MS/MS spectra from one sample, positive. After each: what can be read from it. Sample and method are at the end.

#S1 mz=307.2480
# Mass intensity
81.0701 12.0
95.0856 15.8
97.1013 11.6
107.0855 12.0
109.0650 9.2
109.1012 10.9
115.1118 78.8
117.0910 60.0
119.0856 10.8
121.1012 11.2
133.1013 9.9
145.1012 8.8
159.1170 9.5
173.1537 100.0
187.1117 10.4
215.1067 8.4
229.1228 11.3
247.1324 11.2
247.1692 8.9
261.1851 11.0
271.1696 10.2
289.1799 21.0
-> C16H35O5+; most likely C16H34O5 as [M+H]+. No structure assigned. Likely class: Organooxygen compounds. Estimated probability 0.98. It comes off at 9.2 min.
Ranked candidates for C16H34O5 [M+H]+: CCCCOCC(C)OCC(C)OCC(C)OCC(C)O 0.09; 2-[2-[2-(2-butoxypropoxy)propoxy]propoxy]propan-1-ol, CCCCOC(C)COC(C)COC(C)COC(C)CO 0.03; not listed 0.88
Peak formulas, by exact mass: 81.0701 = C6H9+; 95.0856 = C7H11+; 97.1013 = C7H13+; 107.0855 = C8H11+; 109.0650 = C7H9O+; 109.1012 = C8H13+; 115.1118 = C7H15O+; 117.0910 = C6H13O2+; 119.0856 = C9H11+; 121.1012 = C9H13+; 133.1013 = C10H13+; 145.1012 = C11H13+; 159.1170 = C12H15+; 173.1537 = C10H21O2+

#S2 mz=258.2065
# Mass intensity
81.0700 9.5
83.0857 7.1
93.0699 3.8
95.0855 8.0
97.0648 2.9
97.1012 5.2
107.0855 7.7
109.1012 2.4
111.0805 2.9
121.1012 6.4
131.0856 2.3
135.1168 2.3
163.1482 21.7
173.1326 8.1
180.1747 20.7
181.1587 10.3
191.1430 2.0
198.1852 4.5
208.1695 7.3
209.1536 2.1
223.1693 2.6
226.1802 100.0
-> The ion is C14H28NO3+. Likely class: Fatty Acyls. Estimated probability 1.00. It comes off at 9.3 min.
Peak formulas, by exact mass: 81.0700 = C6H9+; 83.0857 = C6H11+; 95.0855 = C7H11+; 97.1012 = C7H13+; 107.0855 = C8H11+; 121.1012 = C9H13+; 163.1482 = C12H19+; 173.1326 = C13H17+; 180.1747 = C12H22N+; 181.1587 = C12H21O+; 198.1852 = C12H24NO+; 208.1695 = C13H22NO+; 226.1802 = C13H24NO2+

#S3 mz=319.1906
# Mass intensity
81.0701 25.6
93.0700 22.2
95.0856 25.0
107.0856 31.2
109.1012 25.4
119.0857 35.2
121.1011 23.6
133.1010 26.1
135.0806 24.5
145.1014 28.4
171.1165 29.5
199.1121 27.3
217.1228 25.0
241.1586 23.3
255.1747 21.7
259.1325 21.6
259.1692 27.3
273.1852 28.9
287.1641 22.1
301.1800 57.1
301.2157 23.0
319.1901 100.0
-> The ion is C19H27O4+. Estimated probability 1.00. It comes off at 9.1 min.
Peak formulas, by exact mass: 81.0701 = C6H9+; 93.0700 = C7H9+; 95.0856 = C7H11+; 107.0856 = C8H11+; 109.1012 = C8H13+; 119.0857 = C9H11+; 121.1011 = C9H13+; 133.1010 = C10H13+; 135.0806 = C9H11O+; 145.1014 = C11H13+; 171.1165 = C13H15+; 199.1121 = C14H15O+; 217.1228 = C14H17O2+; 241.1586 = C17H21O+; 255.1747 = C18H23O+; 259.1325 = C16H19O3+; 259.1692 = C17H23O2+; 273.1852 = C18H25O2+; 287.1641 = C18H23O3+; 301.1800 = C19H25O3+; 319.1901 = precursor

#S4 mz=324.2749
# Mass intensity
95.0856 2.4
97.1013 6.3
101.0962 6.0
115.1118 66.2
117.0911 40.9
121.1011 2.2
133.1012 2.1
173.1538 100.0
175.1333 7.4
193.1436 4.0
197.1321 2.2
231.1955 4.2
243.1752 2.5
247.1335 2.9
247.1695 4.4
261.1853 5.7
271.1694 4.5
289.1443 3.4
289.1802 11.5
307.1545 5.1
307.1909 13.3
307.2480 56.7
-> C16H38NO5+; most likely C16H34O5 as [M+NH4]+. No structure assigned. Estimated probability 0.97. It comes off at 9.2 min.
Ranked candidates for C16H34O5 [M+NH4]+: CCCCOCC(C)OCC(C)OCC(C)OCC(C)O 0.45; 3-[3-[3-(3-butoxypropoxy)propoxy]propoxy]propan-1-ol, CCCCOCCCOCCCOCCCOCCCO 0.16; 2-[2-[2-(2-butoxypropoxy)propoxy]propoxy]propan-1-ol, CCCCOC(C)COC(C)COC(C)COC(C)CO 0.04; not listed 0.35
Peak formulas, by exact mass: 97.1013 = C7H13+; 101.0962 = C6H13O+; 115.1118 = C7H15O+; 117.0911 = C6H13O2+; 173.1538 = C10H21O2+; 175.1333 = C9H19O3+; 193.1436 = C9H21O4+; 231.1955 = C13H27O3+; 307.2480 = C16H35O5+

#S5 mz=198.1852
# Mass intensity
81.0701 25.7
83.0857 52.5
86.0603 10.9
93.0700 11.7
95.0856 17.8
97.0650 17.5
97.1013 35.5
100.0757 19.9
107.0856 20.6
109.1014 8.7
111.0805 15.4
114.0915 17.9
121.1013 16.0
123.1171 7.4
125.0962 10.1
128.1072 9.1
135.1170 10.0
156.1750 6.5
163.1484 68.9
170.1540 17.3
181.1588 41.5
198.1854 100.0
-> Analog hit: 3-hydroxylauric acid | CCCCCCCCCC(O)CC(=O)O | [M+H-H2O]+ | delta -0.9840 | +HN -O. 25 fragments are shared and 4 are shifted. That gives C12H24NO+. Likely change: O replaced by NH (such as acid to amide). It comes off at 9.2 min.
Peak formulas, by exact mass: 81.0701 = C6H9+; 83.0857 = C6H11+; 86.0603 = C4H8NO+; 93.0700 = C7H9+; 95.0856 = C7H11+; 97.0650 = C6H9O+; 97.1013 = C7H13+; 100.0757 = C5H10NO+; 107.0856 = C8H11+; 109.1014 = C8H13+; 111.0805 = C7H11O+; 114.0915 = C6H12NO+; 121.1013 = C9H13+; 123.1171 = C9H15+; 125.0962 = C8H13O+; 128.1072 = C7H14NO+; 135.1170 = C10H15+; 163.1484 = C12H19+; 181.1588 = C12H21O+; 198.1854 = precursor

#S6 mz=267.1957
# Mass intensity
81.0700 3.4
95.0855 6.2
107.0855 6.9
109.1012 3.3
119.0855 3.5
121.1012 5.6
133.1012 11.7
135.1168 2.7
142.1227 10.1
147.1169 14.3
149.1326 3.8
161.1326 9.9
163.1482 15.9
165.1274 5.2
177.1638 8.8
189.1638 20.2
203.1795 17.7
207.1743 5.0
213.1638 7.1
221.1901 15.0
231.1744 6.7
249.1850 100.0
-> C16H27O3+; most likely C16H26O3 as [M+H]+. No structure assigned. Estimated probability 0.96. It comes off at 9.1 min.
Peak formulas, by exact mass: 95.0855 = C7H11+; 107.0855 = C8H11+; 121.1012 = C9H13+; 133.1012 = C10H13+; 147.1169 = C11H15+; 161.1326 = C12H17+; 163.1482 = C12H19+; 165.1274 = C11H17O+; 177.1638 = C13H21+; 189.1638 = C14H21+; 203.1795 = C15H23+; 207.1743 = C14H23O+; 213.1638 = C16H21+; 221.1901 = C15H25O+; 231.1744 = C16H23O+; 249.1850 = C16H25O2+

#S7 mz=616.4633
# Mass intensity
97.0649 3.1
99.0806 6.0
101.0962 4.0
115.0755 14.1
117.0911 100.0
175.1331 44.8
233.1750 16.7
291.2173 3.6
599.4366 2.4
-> [M+NH4]+ of C30H62O11: PPG (10), CC(O)COC(C)COC(C)COC(C)COC(C)COC(C)COC(C)COC(C)COC(C)COC(C)CO, or an isomer much like it. Estimated probability 0.94. It comes off at 9.2 min.
Ranked candidates for C30H62O11 [M+NH4]+: PPG (10), CC(O)COC(C)COC(C)COC(C)COC(C)COC(C)COC(C)COC(C)COC(C)COC(C)CO 0.48; CC(O)COC(C)COC(C)COC(C)COC(C)COCC(C)OCC(C)OCC(C)OCC(C)OCC(C)O 0.10; not listed 0.42
Peak formulas, by exact mass: 99.0806 = C6H11O+; 101.0962 = C6H13O+; 115.0755 = C6H11O2+; 117.0911 = C6H13O2+; 175.1331 = C9H19O3+; 233.1750 = C12H25O4+

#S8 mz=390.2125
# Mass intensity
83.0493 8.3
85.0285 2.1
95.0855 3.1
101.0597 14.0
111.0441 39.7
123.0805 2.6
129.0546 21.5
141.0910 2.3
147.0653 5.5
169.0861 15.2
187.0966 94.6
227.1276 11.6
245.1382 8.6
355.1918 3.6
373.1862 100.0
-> The ion is C18H32NO8+. Estimated probability 1.00. It comes off at 9.1 min.
Peak formulas, by exact mass: 83.0493 = C5H7O+; 101.0597 = C5H9O2+; 111.0441 = C6H7O2+; 129.0546 = C6H9O3+; 147.0653 = C6H11O4+; 169.0861 = C9H13O3+; 187.0966 = C9H15O4+; 227.1276 = C12H19O4+; 245.1382 = C12H21O5+; 373.1862 = C18H29O8+

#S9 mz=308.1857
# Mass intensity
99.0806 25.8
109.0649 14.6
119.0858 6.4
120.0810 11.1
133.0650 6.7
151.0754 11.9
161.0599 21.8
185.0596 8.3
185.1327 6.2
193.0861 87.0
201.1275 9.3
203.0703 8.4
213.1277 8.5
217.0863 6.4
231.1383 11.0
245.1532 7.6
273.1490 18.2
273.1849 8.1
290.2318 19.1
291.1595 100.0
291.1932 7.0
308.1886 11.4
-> C17H26NO4+; most likely C17H22O4 as [M+NH4]+. No structure assigned. Estimated probability 0.97. It comes off at 9.1 min.
Peak formulas, by exact mass: 99.0806 = C6H11O+; 109.0649 = C7H9O+; 119.0858 = C9H11+; 133.0650 = C9H9O+; 151.0754 = C9H11O2+; 161.0599 = C10H9O2+; 185.1327 = C14H17+; 193.0861 = C11H13O3+; 201.1275 = C14H17O+; 213.1277 = C15H17O+; 231.1383 = C15H19O2+; 245.1532 = C16H21O2+; 273.1490 = C17H21O3+; 291.1595 = C17H23O4+; 308.1886 = precursor

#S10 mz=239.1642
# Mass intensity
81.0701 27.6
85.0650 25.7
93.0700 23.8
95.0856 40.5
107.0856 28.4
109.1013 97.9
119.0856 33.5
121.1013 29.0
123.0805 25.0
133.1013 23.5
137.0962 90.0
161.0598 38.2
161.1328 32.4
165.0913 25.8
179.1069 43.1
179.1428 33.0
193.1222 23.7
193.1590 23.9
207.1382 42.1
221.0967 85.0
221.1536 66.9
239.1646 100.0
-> C14H23O3+; most likely C14H22O3 as [M+H]+. No structure assigned. Estimated probability 0.93. It comes off at 9.1 min.
Peak formulas, by exact mass: 81.0701 = C6H9+; 85.0650 = C5H9O+; 93.0700 = C7H9+; 95.0856 = C7H11+; 107.0856 = C8H11+; 109.1013 = C8H13+; 119.0856 = C9H11+; 121.1013 = C9H13+; 123.0805 = C8H11O+; 133.1013 = C10H13+; 137.0962 = C9H13O+; 161.1328 = C12H17+; 165.0913 = C10H13O2+; 179.1069 = C11H15O2+; 179.1428 = C12H19O+; 193.1222 = C12H17O2+; 193.1590 = C13H21O+; 207.1382 = C13H19O2+; 221.1536 = C14H21O2+; 239.1646 = precursor

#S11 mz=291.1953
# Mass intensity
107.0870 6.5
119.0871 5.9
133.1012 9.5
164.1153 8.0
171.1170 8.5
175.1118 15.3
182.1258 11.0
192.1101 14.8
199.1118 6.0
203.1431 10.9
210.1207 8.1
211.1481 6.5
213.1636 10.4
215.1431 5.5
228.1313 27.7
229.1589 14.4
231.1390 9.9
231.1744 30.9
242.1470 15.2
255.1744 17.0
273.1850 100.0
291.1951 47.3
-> C18H27O3+; most likely C18H26O3 as [M+H]+. No structure assigned. Estimated probability 0.94. It comes off at 9.2 min.
Peak formulas, by exact mass: 133.1012 = C10H13+; 171.1170 = C13H15+; 175.1118 = C12H15O+; 203.1431 = C14H19O+; 211.1481 = C16H19+; 213.1636 = C16H21+; 215.1431 = C15H19O+; 229.1589 = C16H21O+; 231.1390 = C15H19O2+; 231.1744 = C16H23O+; 255.1744 = C18H23O+; 273.1850 = C18H25O2+; 291.1951 = precursor

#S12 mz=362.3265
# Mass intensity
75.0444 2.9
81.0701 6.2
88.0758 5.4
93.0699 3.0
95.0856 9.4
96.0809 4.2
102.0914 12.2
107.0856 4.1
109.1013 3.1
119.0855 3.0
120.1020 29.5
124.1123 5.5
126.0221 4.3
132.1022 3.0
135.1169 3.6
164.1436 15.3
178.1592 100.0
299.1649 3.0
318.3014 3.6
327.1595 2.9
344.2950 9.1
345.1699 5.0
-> C20H44NO4+; most likely C20H44NO4 as [M]+. No structure assigned. Estimated probability 0.95. It comes off at 9.3 min.
Peak formulas, by exact mass: 81.0701 = C6H9+; 88.0758 = C4H10NO+; 95.0856 = C7H11+; 96.0809 = C6H10N+; 102.0914 = C5H12NO+; 107.0856 = C8H11+; 120.1020 = C5H14NO2+; 124.1123 = C8H14N+; 164.1436 = C11H18N+; 178.1592 = C12H20N+

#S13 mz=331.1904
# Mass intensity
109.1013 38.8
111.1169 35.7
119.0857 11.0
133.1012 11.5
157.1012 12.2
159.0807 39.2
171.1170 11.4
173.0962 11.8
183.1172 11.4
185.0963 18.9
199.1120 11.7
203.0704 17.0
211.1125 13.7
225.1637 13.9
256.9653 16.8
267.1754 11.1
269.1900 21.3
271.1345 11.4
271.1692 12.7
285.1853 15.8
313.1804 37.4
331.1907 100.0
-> The ion is C20H27O4+. Estimated probability 1.00. It comes off at 9.1 min.
Peak formulas, by exact mass: 109.1013 = C8H13+; 111.1169 = C8H15+; 119.0857 = C9H11+; 133.1012 = C10H13+; 157.1012 = C12H13+; 159.0807 = C11H11O+; 171.1170 = C13H15+; 173.0962 = C12H13O+; 183.1172 = C14H15+; 185.0963 = C13H13O+; 199.1120 = C14H15O+; 203.0704 = C12H11O3+; 211.1125 = C15H15O+; 225.1637 = C17H21+; 267.1754 = C19H23O+; 269.1900 = C19H25O+; 271.1692 = C18H23O2+; 285.1853 = C19H25O2+; 313.1804 = C20H25O3+; 331.1907 = precursor

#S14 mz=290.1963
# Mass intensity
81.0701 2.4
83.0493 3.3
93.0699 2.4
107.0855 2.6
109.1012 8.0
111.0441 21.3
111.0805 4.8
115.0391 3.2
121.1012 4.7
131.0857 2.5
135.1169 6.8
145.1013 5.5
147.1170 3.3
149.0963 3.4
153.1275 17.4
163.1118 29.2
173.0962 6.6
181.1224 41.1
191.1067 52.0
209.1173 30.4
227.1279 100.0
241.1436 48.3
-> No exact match. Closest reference: 4-Oxododecanedioic acid, O=C(O)CCCCCCCC(=O)CCC(=O)O ([M+NH4]+ 262.1649), shifted by +28.0313 (+C2H4). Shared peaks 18, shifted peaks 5. Ion C14H28NO5+, neutral C14H24O5. The link is tentative. It comes off at 9.3 min.
Peak formulas, by exact mass: 83.0493 = C5H7O+; 93.0699 = C7H9+; 107.0855 = C8H11+; 109.1012 = C8H13+; 111.0441 = C6H7O2+; 111.0805 = C7H11O+; 121.1012 = C9H13+; 135.1169 = C10H15+; 145.1013 = C11H13+; 147.1170 = C11H15+; 149.0963 = C10H13O+; 153.1275 = C10H17O+; 163.1118 = C11H15O+; 173.0962 = C12H13O+; 181.1224 = C11H17O2+; 191.1067 = C12H15O2+; 209.1173 = C12H17O3+; 227.1279 = C12H19O4+

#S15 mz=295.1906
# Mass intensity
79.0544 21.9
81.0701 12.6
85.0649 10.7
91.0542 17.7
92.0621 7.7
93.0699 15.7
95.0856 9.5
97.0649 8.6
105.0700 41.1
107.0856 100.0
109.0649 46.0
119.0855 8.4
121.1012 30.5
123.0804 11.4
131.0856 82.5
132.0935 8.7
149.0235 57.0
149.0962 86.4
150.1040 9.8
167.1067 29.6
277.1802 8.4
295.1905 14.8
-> The ion is C17H27O4+. Estimated probability 1.00. It comes off at 9.3 min.
Peak formulas, by exact mass: 79.0544 = C6H7+; 81.0701 = C6H9+; 85.0649 = C5H9O+; 91.0542 = C7H7+; 93.0699 = C7H9+; 95.0856 = C7H11+; 97.0649 = C6H9O+; 105.0700 = C8H9+; 107.0856 = C8H11+; 109.0649 = C7H9O+; 119.0855 = C9H11+; 121.1012 = C9H13+; 123.0804 = C8H11O+; 131.0856 = C10H11+; 149.0235 = C8H5O3+; 149.0962 = C10H13O+; 167.1067 = C10H15O2+; 277.1802 = C17H25O3+; 295.1905 = precursor

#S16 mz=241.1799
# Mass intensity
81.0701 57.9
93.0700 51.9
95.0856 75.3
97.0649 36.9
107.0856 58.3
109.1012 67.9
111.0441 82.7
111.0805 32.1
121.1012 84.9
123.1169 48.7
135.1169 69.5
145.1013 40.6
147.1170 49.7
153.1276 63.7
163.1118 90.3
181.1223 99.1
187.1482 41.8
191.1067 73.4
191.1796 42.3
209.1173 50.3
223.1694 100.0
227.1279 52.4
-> The ion is C14H25O3+. Estimated probability 0.99. It comes off at 9.2 min.
Peak formulas, by exact mass: 81.0701 = C6H9+; 93.0700 = C7H9+; 95.0856 = C7H11+; 97.0649 = C6H9O+; 107.0856 = C8H11+; 109.1012 = C8H13+; 111.0441 = C6H7O2+; 111.0805 = C7H11O+; 121.1012 = C9H13+; 123.1169 = C9H15+; 135.1169 = C10H15+; 145.1013 = C11H13+; 147.1170 = C11H15+; 153.1276 = C10H17O+; 163.1118 = C11H15O+; 181.1223 = C11H17O2+; 187.1482 = C14H19+; 223.1694 = C14H23O2+

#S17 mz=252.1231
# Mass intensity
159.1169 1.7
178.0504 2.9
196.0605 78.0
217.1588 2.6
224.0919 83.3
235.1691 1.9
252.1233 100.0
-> The ion is C13H18NO4+. Estimated probability 1.00. It comes off at 9.1 min.
Peak formulas, by exact mass: 196.0605 = C9H10NO4+; 224.0919 = C11H14NO4+; 252.1233 = precursor

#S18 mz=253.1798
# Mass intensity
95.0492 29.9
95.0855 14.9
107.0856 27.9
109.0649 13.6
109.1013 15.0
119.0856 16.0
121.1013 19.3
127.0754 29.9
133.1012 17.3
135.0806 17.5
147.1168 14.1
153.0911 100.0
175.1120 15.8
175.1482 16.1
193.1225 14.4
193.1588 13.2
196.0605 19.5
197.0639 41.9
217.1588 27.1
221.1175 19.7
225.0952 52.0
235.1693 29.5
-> The ion is C15H25O3+. Estimated probability 1.00. It comes off at 9.1 min.
Peak formulas, by exact mass: 95.0492 = C6H7O+; 95.0855 = C7H11+; 107.0856 = C8H11+; 109.0649 = C7H9O+; 109.1013 = C8H13+; 119.0856 = C9H11+; 121.1013 = C9H13+; 127.0754 = C7H11O2+; 133.1012 = C10H13+; 135.0806 = C9H11O+; 147.1168 = C11H15+; 153.0911 = C9H13O2+; 175.1120 = C12H15O+; 175.1482 = C13H19+; 193.1225 = C12H17O2+; 193.1588 = C13H21O+; 217.1588 = C15H21O+; 235.1693 = C15H23O2+

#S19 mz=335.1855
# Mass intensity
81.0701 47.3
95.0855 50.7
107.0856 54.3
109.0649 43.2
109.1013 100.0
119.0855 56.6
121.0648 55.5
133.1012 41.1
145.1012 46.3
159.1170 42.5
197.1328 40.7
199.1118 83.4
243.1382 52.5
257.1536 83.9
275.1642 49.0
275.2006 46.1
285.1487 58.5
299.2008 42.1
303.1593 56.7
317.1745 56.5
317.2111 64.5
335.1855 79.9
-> The ion is C19H27O5+. Estimated probability 1.00. It comes off at 9.2 min.
Peak formulas, by exact mass: 81.0701 = C6H9+; 95.0855 = C7H11+; 107.0856 = C8H11+; 109.0649 = C7H9O+; 109.1013 = C8H13+; 119.0855 = C9H11+; 121.0648 = C8H9O+; 133.1012 = C10H13+; 145.1012 = C11H13+; 159.1170 = C12H15+; 197.1328 = C15H17+; 199.1118 = C14H15O+; 243.1382 = C16H19O2+; 257.1536 = C17H21O2+; 275.1642 = C17H23O3+; 285.1487 = C18H21O3+; 303.1593 = C18H23O4+; 317.1745 = C19H25O4+; 335.1855 = precursor

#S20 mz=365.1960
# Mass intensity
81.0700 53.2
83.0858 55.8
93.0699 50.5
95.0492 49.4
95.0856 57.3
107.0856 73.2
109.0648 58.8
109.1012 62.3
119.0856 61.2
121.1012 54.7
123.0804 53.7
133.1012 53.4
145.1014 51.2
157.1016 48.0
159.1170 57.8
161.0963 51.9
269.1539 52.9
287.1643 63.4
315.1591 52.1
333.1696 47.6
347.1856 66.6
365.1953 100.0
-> The ion is C20H29O6+. Estimated probability 0.99. It comes off at 9.2 min.
Peak formulas, by exact mass: 81.0700 = C6H9+; 83.0858 = C6H11+; 93.0699 = C7H9+; 95.0492 = C6H7O+; 95.0856 = C7H11+; 107.0856 = C8H11+; 109.0648 = C7H9O+; 109.1012 = C8H13+; 119.0856 = C9H11+; 121.1012 = C9H13+; 123.0804 = C8H11O+; 133.1012 = C10H13+; 145.1014 = C11H13+; 157.1016 = C12H13+; 159.1170 = C12H15+; 161.0963 = C11H13O+; 269.1539 = C18H21O2+; 287.1643 = C18H23O3+; 315.1591 = C19H23O4+; 333.1696 = C19H25O5+; 347.1856 = C20H27O5+; 365.1953 = precursor

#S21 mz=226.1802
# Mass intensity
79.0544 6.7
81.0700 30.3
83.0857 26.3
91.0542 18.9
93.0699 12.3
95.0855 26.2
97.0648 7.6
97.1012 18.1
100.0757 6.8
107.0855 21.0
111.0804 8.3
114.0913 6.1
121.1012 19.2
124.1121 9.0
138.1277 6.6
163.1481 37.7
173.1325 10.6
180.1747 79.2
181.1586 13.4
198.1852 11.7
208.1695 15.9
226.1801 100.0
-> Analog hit: Brassylic acid | O=C(O)CCCCCCCCCCCC(=O)O | [M+H-H2O]+ | delta -0.9840 | +HN -O. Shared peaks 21, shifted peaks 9. That gives C13H24NO2+. Probably O replaced by NH (such as acid to amide); the site is not known. The formula is firmer than the structure. It comes off at 9.2 min.
Peak formulas, by exact mass: 79.0544 = C6H7+; 81.0700 = C6H9+; 83.0857 = C6H11+; 91.0542 = C7H7+; 93.0699 = C7H9+; 95.0855 = C7H11+; 97.0648 = C6H9O+; 97.1012 = C7H13+; 100.0757 = C5H10NO+; 107.0855 = C8H11+; 111.0804 = C7H11O+; 114.0913 = C6H12NO+; 121.1012 = C9H13+; 124.1121 = C8H14N+; 138.1277 = C9H16N+; 163.1481 = C12H19+; 173.1325 = C13H17+; 180.1747 = C12H22N+; 181.1586 = C12H21O+; 208.1695 = C13H22NO+; 226.1801 = precursor

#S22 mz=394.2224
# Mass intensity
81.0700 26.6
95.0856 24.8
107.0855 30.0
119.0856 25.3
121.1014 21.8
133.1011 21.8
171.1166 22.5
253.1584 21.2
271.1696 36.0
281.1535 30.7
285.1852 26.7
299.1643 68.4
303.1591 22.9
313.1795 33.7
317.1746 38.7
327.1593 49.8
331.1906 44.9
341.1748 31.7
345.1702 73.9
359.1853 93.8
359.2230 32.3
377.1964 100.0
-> C21H32NO6+; most likely C21H28O6 as [M+NH4]+. No structure assigned. Estimated probability 0.94. It comes off at 9.1 min.
Peak formulas, by exact mass: 81.0700 = C6H9+; 95.0856 = C7H11+; 107.0855 = C8H11+; 119.0856 = C9H11+; 121.1014 = C9H13+; 133.1011 = C10H13+; 171.1166 = C13H15+; 253.1584 = C18H21O+; 271.1696 = C18H23O2+; 281.1535 = C19H21O2+; 285.1852 = C19H25O2+; 299.1643 = C19H23O3+; 303.1591 = C18H23O4+; 313.1795 = C20H25O3+; 317.1746 = C19H25O4+; 327.1593 = C20H23O4+; 331.1906 = C20H27O4+; 341.1748 = C21H25O4+; 345.1702 = C20H25O5+; 359.1853 = C21H27O5+; 377.1964 = C21H29O6+

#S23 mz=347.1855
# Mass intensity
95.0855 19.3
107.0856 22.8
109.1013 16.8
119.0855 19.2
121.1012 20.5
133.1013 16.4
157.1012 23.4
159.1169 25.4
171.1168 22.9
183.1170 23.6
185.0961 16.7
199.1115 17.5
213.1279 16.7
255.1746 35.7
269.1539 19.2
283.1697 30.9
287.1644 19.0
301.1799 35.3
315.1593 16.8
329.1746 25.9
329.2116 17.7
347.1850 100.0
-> The ion is C20H27O5+. Estimated probability 1.00. It comes off at 9.3 min.
Peak formulas, by exact mass: 95.0855 = C7H11+; 107.0856 = C8H11+; 109.1013 = C8H13+; 119.0855 = C9H11+; 121.1012 = C9H13+; 133.1013 = C10H13+; 157.1012 = C12H13+; 159.1169 = C12H15+; 171.1168 = C13H15+; 183.1170 = C14H15+; 185.0961 = C13H13O+; 199.1115 = C14H15O+; 213.1279 = C15H17O+; 255.1746 = C18H23O+; 269.1539 = C18H21O2+; 283.1697 = C19H23O2+; 287.1644 = C18H23O3+; 301.1799 = C19H25O3+; 315.1593 = C19H23O4+; 329.1746 = C20H25O4+; 347.1850 = precursor

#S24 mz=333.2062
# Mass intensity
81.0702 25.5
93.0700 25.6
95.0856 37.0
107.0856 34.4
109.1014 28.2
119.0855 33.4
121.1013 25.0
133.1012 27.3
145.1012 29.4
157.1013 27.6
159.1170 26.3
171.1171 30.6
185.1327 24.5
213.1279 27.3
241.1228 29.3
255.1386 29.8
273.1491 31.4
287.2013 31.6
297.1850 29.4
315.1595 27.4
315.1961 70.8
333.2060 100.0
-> The ion is C20H29O4+. Estimated probability 1.00. It comes off at 9.3 min.
Peak formulas, by exact mass: 81.0702 = C6H9+; 93.0700 = C7H9+; 95.0856 = C7H11+; 107.0856 = C8H11+; 109.1014 = C8H13+; 119.0855 = C9H11+; 121.1013 = C9H13+; 133.1012 = C10H13+; 145.1012 = C11H13+; 157.1013 = C12H13+; 159.1170 = C12H15+; 171.1171 = C13H15+; 185.1327 = C14H17+; 213.1279 = C15H17O+; 255.1386 = C17H19O2+; 273.1491 = C17H21O3+; 287.2013 = C19H27O2+; 297.1850 = C20H25O2+; 315.1961 = C20H27O3+; 333.2060 = precursor

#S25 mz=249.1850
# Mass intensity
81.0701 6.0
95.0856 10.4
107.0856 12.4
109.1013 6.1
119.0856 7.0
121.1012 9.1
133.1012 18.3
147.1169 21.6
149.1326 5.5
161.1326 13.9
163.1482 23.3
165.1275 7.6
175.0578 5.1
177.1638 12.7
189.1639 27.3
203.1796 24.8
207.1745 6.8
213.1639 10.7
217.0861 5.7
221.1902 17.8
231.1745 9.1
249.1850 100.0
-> The ion is C16H25O2+. Estimated probability 1.00. It comes off at 9.1 min.
Peak formulas, by exact mass: 81.0701 = C6H9+; 95.0856 = C7H11+; 107.0856 = C8H11+; 109.1013 = C8H13+; 119.0856 = C9H11+; 121.1012 = C9H13+; 133.1012 = C10H13+; 147.1169 = C11H15+; 149.1326 = C11H17+; 161.1326 = C12H17+; 163.1482 = C12H19+; 165.1275 = C11H17O+; 177.1638 = C13H21+; 189.1639 = C14H21+; 203.1796 = C15H23+; 207.1745 = C14H23O+; 213.1639 = C16H21+; 221.1902 = C15H25O+; 231.1745 = C16H23O+; 249.1850 = precursor

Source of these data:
Source given for the study: environmental samples
MS platform: Q Exactive
Study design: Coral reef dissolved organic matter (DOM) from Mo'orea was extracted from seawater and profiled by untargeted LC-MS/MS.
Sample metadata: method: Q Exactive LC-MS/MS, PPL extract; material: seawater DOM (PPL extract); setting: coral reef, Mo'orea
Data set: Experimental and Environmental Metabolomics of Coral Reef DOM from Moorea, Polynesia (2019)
